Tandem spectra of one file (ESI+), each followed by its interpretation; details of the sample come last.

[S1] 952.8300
tall (> 25 %): 631.603	935.847
medium (5–25 %): 605.607	625.556 [C42H73O3+]	629.629	653.569 [C40H77O6+]	655.588	657.593	917.877	935.144
short (≤ 5 %): 269.158	287.168	339.285	577.656	595.495	597.645	603.566	627.670	633.639	639.677	641.667	659.600	681.708	934.280
Identity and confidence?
Ion formula C61H110NO6+; adduct and structure open. Confidence 0.92. Eluted at 28.3 min.

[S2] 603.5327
tall (> 25 %): 95.085 [C7H11+]	97.101 [C7H13+]	109.101 [C8H13+]	121.101 [C9H13+]	135.117 [C10H15+]	265.252 [C18H33O+]	603.534 [precursor]
medium (5–25 %): 93.069 [C7H9+]	107.085 [C8H11+]	111.117 [C8H15+]	123.117 [C9H15+]	137.132 [C10H17+]	149.132 [C11H17+]	153.127 [C10H17O+]	163.148 [C12H19+]	165.164 [C12H21+]	247.242 [C18H31+]	266.256
short (≤ 5 %): 96.088	111.080 [C7H11O+]	122.104	125.132 [C9H17+]	136.120	139.112 [C9H15O+]	177.164 [C13H21+]	191.179 [C14H23+]	248.245	339.289 [C21H39O3+]
Annotation?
Ion formula C39H71O4+; adduct and structure open. Confidence 1.00. Eluted at 28.4 min.

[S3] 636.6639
tall (> 25 %): 636.662 [precursor]
medium (5–25 %): 328.320 [C20H42NO2+]	384.383 [C24H50NO2+]
short (≤ 5 %): 324.362 [C22H46N+]	329.324	352.393 [C24H50N+]	356.352 [C22H46NO2+]	385.386	618.690
What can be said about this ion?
Tentative composition C42H86NO2+. Confidence 0.87. Eluted at 29.4 min.

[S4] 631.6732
tall (> 25 %): 95.085 [C7H11+]	97.101 [C7H13+]	109.101 [C8H13+]	111.116 [C8H15+]	123.116 [C9H15+]	267.267 [C18H35O+]	631.673 [precursor]
medium (5–25 %): 125.132 [C9H17+]	137.132 [C10H17+]	151.148 [C11H19+]	249.257 [C18H33+]	435.455 [C30H59O+]	613.664 [C44H85+ loss of H2O]
short (≤ 5 %): 135.117	165.163	193.194	207.210 [C15H27+]	225.221	403.427	417.445 [C30H57+]	445.479	463.486
Best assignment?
Ion formula C44H87O+; adduct and structure open. Confidence 0.92. Eluted at 29.8 min.
Ranked candidates for C44H86O [M+H]+: CCCCCCCCC=CCCCCCCCC(=O)CCCCCCCCCCCCCCCCCCCCCCCCCC (in silico) 0.08 | CCCCCCCCCCCCCCCCCCCCCCCCCCC=CC(=O)CCCCCCCCCCCCCCC (in silico) 0.03 | not listed 0.89

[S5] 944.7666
tall (> 25 %): 91.054 [C7H7+]	93.069 [C7H9+]	95.085 [C7H11+]	105.069 [C8H9+]	107.085 [C8H11+]	109.101 [C8H13+]	117.070 [C9H9+]	119.085 [C9H11+]	121.101 [C9H13+]	131.085 [C10H11+]	133.101 [C10H13+]	135.117 [C10H15+]	145.101 [C11H13+]	147.117 [C11H15+]	157.101 [C12H13+]	159.117 [C12H15+]	161.132 [C12H17+]	171.117 [C13H15+]	175.148 [C13H19+]	185.132 [C14H17+]	201.163 [C15H21+]	203.179 [C15H23+]	269.225 [C20H29+]	337.273 [C21H37O3+]	339.288 [C21H39O3+]	623.502 [C41H67O4+]	625.517 [C41H69O4+]
medium (5–25 %): 129.070 [C10H9+]
What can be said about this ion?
Ion C61H102NO6+, likely [M+NH4]+ of C61H98O6; structure open. Confidence 0.99. Eluted at 26.9 min.

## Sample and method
Source given for the study: soil microbial community
MS platform: LTQ Orbitrap Velos Pro
Study design: Arid grassland soil was dried at 45 C for 7 days to simulate summer drought, then wet to 19% water content. The soil lipidome was profiled over the first 180 min after wet-up, compared with the dry soil at 0 min.
Preparation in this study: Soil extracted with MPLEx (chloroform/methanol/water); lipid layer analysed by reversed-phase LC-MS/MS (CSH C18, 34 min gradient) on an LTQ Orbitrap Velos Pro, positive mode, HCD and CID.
Sample metadata: method: LC-MS/MS positive mode, reversed-phase lipidomics; treatment: rewetting with water to 19% gravimetric water; time: 90 min after wet-up; material: arid grassland soil
Study: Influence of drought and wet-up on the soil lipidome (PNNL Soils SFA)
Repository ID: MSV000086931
